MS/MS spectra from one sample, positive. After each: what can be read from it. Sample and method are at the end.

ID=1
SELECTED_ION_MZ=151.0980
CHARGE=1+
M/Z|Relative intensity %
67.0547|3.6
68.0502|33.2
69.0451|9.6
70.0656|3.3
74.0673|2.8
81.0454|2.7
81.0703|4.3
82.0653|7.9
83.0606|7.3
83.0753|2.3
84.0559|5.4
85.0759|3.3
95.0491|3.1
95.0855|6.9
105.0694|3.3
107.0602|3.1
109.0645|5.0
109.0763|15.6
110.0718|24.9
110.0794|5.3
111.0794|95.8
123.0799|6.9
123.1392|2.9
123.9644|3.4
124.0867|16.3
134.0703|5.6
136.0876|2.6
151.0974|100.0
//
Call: Composition C7H11N4+; not identified further. Eluted at 14.4 min.
Fragment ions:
  m/z 151.0974 C7H11N4+ (precursor)
  m/z 124.0867 C6H10N3+ loss of HCN
  m/z 110.0718 C5H8N3+ loss of C2H3N
  m/z 109.0763 C6H9N2+ loss of CH2N2
  m/z 84.0559 C3H6N3+ loss of C4H5N
  m/z 83.0606 C4H7N2+ loss of C3H4N2
  m/z 82.0653 C5H8N+ loss of C2H3N3
  m/z 69.0451 C3H5N2+ loss of C4H6N2
  m/z 68.0502 C4H6N+ loss of C3H5N3

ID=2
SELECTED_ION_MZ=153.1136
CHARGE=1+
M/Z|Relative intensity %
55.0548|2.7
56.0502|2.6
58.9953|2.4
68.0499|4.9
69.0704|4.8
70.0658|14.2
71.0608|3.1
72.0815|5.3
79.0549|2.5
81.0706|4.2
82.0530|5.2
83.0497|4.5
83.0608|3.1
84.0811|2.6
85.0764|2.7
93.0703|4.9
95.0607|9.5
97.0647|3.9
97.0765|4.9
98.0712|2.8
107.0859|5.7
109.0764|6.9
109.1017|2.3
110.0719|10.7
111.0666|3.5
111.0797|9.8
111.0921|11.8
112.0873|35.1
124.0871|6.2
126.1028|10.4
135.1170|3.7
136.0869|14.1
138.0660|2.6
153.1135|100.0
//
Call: Composition C7H13N4+; not identified further. Eluted at 14.3 min.
Fragment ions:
  m/z 153.1135 C7H13N4+ (precursor)
  m/z 136.0869 C7H10N3+ loss of NH3
  m/z 126.1028 C6H12N3+ loss of HCN
  m/z 124.0871 C6H10N3+ loss of CH3N
  m/z 112.0873 C5H10N3+ loss of C2H3N
  m/z 111.0921 C6H11N2+ loss of CH2N2
  m/z 111.0666 C4H7N4+ loss of C3H6
  m/z 110.0719 C5H8N3+ loss of C2H5N
  m/z 109.0764 C6H9N2+ loss of CH4N2
  m/z 98.0712 C4H8N3+ loss of C3H5N
  m/z 97.0765 C5H9N2+ loss of C2H4N2
  m/z 95.0607 C5H7N2+ loss of C2H6N2
  m/z 85.0764 C4H9N2+ loss of C3H4N2
  m/z 84.0811 C5H10N+ loss of C2H3N3
  m/z 83.0608 C4H7N2+ loss of C3H6N2
  m/z 72.0815 C4H10N+ loss of C3H3N3
  m/z 71.0608 C3H7N2+ loss of C4H6N2
  m/z 70.0658 C4H8N+ loss of C3H5N3
  m/z 69.0704 C5H9+ loss of C2H4N4
  m/z 68.0499 C4H6N+ loss of C3H7N3
  m/z 56.0502 C3H6N+ loss of C4H7N3
  m/z 55.0548 C4H7+ loss of C3H6N4

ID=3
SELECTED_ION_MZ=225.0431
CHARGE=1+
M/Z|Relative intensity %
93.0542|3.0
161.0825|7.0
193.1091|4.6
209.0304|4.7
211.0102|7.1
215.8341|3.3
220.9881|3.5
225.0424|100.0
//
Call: Not annotated. Eluted at 14.3 min.

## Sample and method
Mass spectrometer: Q Exactive HF
Preparation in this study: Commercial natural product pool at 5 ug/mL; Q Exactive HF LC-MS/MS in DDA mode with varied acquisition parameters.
This injection: dose: 5 ug/mL; material: commercial natural products pool; method: DDA, isolation window setting 1
Study: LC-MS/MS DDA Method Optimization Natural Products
